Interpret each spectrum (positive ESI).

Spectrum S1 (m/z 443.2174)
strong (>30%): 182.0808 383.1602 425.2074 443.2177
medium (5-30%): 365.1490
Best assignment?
Composition C24H31N2O6+; not identified further. Estimated probability 0.96. Eluted at 747 s.

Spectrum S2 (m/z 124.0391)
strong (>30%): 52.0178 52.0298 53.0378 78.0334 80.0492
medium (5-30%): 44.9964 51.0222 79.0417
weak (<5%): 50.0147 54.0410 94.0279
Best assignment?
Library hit: nicotinic acid; C6H5NO2; [M+H]+; O=C(O)c1cccnc1. No standard was run, so an isomer is possible. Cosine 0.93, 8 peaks. Eluted at 110 s.

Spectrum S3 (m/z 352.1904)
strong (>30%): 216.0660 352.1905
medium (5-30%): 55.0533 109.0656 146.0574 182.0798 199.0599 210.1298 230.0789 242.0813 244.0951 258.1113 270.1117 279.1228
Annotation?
Composition C22H26NO3+; not identified further. Estimated probability 0.97. Eluted at 696 s.

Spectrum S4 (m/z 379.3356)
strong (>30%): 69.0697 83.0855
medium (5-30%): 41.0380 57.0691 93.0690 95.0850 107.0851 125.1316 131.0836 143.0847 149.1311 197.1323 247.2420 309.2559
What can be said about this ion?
Composition C28H43+; not identified further. Likely class: Steroids and steroid derivatives. Estimated probability 1.00. Eluted at 728 s.
Candidates, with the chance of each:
- Ergosterol, CC(C)C(C)C=CC(C)C1CCC2C3=CC=C4CC(O)CCC4(C)C3CCC21C as [M+H-H2O]+ (26%)
- CC(C)C(C)C=CC(C)C1CCC2C3C(O)C=C4CC(O)CCC4(C)C3CCC12C as [M+H-2H2O]+ (8%)
- CC1=C(C=CC2=CCCC3(C)C2CCC3C(C)C=CC(C)C(C)C)CC(O)CC1 as [M+H-H2O]+ (4%)
- ergosta-7,22-diene-3beta,6beta-diol, CC(C)C(C)C=CC(C)C1CCC2C3=CC(O)C4CC(O)CCC4(C)C3CCC21C as [M+H-2H2O]+ (3%)
- none of these (59%)

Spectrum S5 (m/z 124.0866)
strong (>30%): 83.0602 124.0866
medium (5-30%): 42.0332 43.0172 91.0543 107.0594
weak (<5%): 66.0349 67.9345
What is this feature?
Composition C6H10N3+; not identified further. Estimated probability 1.00. Eluted at 819 s.

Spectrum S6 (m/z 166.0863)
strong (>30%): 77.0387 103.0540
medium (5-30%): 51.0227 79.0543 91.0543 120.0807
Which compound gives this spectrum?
Neutral formula C9H11NO2 ([M+H]+); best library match Phenylalanine, SMILES NC(Cc1ccccc1)C(=O)O. A positional isomer or stereoisomer could give the same spectrum. Eluted at 135 s.

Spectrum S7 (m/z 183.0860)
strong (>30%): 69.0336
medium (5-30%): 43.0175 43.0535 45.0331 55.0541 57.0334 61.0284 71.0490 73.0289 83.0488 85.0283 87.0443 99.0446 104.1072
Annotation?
[M+H]+ of C6H14O6. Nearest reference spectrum Mannitol, OCC(O)C(O)C(O)C(O)CO; the fit is partial, so an isomer is as likely. Eluted at 95 s.

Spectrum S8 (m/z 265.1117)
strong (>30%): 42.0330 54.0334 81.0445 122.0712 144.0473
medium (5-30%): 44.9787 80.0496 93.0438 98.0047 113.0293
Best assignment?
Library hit: Thiamine; C12H17N4OS; [M]+; Cc1ncc(C[n+]2csc(CCO)c2C)c(=N)[nH]1. Stereochemistry is not determined. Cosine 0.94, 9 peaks. Eluted at 87 s.

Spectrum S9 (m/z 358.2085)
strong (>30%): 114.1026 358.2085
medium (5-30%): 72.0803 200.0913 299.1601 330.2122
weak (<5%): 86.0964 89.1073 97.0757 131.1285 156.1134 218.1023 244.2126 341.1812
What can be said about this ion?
C15H27N5O5, seen as [M+H]+. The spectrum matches 3-[[(2S)-1-(4-carbamimidamidobutylamino)-4-methyl-1-oxopentan-2-yl]carbamoyl]oxirane-2-carboxylic acid, N(CCCCNC(=O)C(CC(C)C)NC(=O)C1OC1C(=O)O)=C(N)N (MSI level 2). Isomers are not excluded. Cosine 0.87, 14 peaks. Eluted at 174 s.

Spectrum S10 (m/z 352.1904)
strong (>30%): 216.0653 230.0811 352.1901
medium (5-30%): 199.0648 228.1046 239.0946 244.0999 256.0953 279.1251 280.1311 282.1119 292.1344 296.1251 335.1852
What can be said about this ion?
Composition C22H26NO3+; not identified further. Estimated probability 0.99. Eluted at 769 s.

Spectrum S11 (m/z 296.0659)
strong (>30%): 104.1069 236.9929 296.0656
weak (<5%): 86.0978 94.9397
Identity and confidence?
C8H20NO6P, seen as [M+K]+; assigned to Glycero-3-phosphocholine, C[N+](C)(C)CCOP(=O)([O-])OCC(O)CO. Estimated probability 0.94. Eluted at 92 s.
Candidates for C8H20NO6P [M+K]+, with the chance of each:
- Glycero-3-phosphocholine, C[N+](C)(C)CCOP(=O)([O-])OCC(O)CO (94%)
- none of these (6%)

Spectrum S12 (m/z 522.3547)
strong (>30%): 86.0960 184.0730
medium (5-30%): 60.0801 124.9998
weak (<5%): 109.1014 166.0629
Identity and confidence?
Level 3: LPC 18:1 | C26H52NO7P | [M+H]+. Eluted at 649 s.

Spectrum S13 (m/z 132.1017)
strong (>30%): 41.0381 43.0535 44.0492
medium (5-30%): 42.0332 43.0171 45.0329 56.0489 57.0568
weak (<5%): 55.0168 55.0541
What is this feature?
Ion C6H14NO2+, likely [M+H]+ of C6H13NO2; structure open. Estimated probability 1.00. Eluted at 123 s.
Candidates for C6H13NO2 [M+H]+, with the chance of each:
- Leucine, CC(C)CC(N)C(=O)O (40%)
- Isoleucine, CCC(C)C(N)C(=O)O (20%)
- none of these (40%)

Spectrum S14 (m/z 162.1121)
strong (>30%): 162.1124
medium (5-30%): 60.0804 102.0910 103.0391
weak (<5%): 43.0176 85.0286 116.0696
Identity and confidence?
Composition C7H16NO3+; not identified further. Estimated probability 1.00. Eluted at 92 s.

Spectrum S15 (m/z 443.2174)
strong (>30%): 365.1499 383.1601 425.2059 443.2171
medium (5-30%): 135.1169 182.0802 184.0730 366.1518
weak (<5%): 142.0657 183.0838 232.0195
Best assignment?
Composition C24H31N2O6+; not identified further. Estimated probability 0.96. Eluted at 770 s.

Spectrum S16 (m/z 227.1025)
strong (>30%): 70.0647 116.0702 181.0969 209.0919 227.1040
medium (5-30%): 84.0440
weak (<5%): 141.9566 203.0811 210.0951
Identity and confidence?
Level 2: PyroGlu-Pro | C10H14N2O4 | [M+H]+ | O=C1CCC(C(=O)N2CCCC2C(=O)O)N1 A positional isomer or stereoisomer could give the same spectrum. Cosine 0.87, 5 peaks. Eluted at 153 s.

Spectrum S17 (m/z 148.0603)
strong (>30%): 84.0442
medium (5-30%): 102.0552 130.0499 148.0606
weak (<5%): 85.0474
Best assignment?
[M+H]+, C5H9NO4, OC(=O)C(N)CCC(=O)O, glutamic acid [level 2]. Eluted at 93 s.

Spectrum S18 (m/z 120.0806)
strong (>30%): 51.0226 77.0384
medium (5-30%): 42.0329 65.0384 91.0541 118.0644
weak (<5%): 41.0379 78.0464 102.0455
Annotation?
Composition C8H10N+; not identified further. Estimated probability 1.00. Eluted at 140 s.

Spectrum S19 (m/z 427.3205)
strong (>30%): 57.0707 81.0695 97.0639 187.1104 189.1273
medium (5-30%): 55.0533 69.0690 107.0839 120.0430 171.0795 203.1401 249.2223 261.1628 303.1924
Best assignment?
Composition C28H43O3+; not identified further. Likely class: Steroids and steroid derivatives. Estimated probability 0.96. Eluted at 823 s.

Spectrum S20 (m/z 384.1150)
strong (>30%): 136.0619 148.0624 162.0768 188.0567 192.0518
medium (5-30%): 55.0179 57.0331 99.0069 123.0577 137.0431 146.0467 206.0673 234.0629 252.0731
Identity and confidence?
C14H17N5O8, [M+H]+: S-N6-succinyladenosine or an isomer (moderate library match). O=C(O)CC(Nc1ncnc2c1ncn2C1OC(CO)C(O)C1O)C(=O)O. Eluted at 126 s.

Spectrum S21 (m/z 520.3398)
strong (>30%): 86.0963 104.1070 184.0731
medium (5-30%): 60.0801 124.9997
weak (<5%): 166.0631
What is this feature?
Level 3: LPC 18:2 | C26H50NO7P | [M+H]+. Double-bond position and branching are not determined. Eluted at 626 s.

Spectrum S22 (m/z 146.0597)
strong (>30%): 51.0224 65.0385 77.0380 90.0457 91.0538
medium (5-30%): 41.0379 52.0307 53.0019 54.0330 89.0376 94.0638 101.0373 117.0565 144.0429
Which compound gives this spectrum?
Composition C9H8NO+; not identified further. Estimated probability 1.00. Eluted at 181 s.

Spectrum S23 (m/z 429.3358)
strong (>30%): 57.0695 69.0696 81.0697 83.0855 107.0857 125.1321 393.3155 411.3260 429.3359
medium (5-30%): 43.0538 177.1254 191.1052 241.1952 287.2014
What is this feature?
Composition C28H45O3+; not identified further. Estimated probability 1.00. Eluted at 838 s.

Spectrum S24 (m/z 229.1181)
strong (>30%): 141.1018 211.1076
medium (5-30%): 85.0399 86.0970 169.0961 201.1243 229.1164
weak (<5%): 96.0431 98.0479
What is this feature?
Ion C10H17N2O4+, likely [M+H]+ of C10H16N2O4; structure open. Estimated probability 0.98. Eluted at 186 s.
Candidates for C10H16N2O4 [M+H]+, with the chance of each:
- CC(C)CC1NC(=O)C(CC(=O)O)NC1=O (21%)
- 2-(5-butan-2-yl-3,6-dioxopiperazin-2-yl)acetic acid, CCC(C)C1NC(=O)C(CC(=O)O)NC1=O (in silico) (4%)
- none of these (75%)

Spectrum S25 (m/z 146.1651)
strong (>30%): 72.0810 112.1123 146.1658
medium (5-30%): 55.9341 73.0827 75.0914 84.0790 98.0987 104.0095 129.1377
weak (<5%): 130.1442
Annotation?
[M+H]+, C7H19N3, NCCCCNCCCN, spermidine [level 2] Isomers are not excluded. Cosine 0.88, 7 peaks. Eluted at 79 s.

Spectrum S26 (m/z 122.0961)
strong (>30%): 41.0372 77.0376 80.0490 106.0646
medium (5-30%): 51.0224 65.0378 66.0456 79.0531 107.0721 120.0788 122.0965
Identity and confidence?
Composition C8H12N+; not identified further. Estimated probability 1.00. Eluted at 869 s.

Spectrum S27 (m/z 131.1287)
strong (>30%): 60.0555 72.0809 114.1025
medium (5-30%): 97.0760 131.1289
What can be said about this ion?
C5H14N4, seen as [M+H]+. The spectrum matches Agmatine, NCCCCNC(=N)N (MSI level 2). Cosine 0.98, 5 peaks. Eluted at 82 s.

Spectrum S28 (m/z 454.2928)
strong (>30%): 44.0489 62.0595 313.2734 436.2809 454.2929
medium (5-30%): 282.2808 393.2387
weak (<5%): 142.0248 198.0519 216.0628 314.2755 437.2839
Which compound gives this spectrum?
LPE 16:0, C21H44NO7P, [M+H]+; lysophosphatidylethanolamine by its class-specific fragments. The spectrum gives chain length, not branching or attachment site. Eluted at 635 s.

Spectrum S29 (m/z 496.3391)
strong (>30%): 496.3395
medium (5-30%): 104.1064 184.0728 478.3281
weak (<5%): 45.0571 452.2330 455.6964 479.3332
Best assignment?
Fragments are those of a lysophosphatidylcholine. Mass fits LPC 16:0, C24H50NO7P, as [M+H]+. Eluted at 639 s.

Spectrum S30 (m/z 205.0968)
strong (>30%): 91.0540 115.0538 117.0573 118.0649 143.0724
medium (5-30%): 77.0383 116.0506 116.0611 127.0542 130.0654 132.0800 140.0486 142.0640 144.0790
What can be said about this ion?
Putatively Tryptophan (C11H12N2O2, [M+H]+): c12ccccc1[nH]cc2CC(N)C(=O)O. Eluted at 168 s.

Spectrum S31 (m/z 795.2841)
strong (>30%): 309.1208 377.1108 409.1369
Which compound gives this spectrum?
Unknown. Eluted at 478 s.

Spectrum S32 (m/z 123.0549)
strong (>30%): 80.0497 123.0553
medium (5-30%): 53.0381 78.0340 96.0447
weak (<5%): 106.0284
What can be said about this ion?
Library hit: Nicotinamide; C6H6N2O; [M+H]+; N=C(O)c1cccnc1. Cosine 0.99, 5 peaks. Eluted at 121 s.

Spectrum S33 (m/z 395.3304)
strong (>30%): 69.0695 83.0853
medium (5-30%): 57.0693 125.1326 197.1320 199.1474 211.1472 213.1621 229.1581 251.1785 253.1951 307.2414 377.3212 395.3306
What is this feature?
Composition C28H43O+; not identified further. Likely class: Steroids and steroid derivatives. Estimated probability 1.00. Eluted at 842 s.

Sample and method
Organism or sample type: Aspergillus section Flavi
Acquired on: Agilent Quadrupole Time-of-Flight LC/MS
Extract: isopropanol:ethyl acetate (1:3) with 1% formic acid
Medium: Czapek yeast agar (CYA)
Material: agar culture plugs
Time: 7 days
Dataset: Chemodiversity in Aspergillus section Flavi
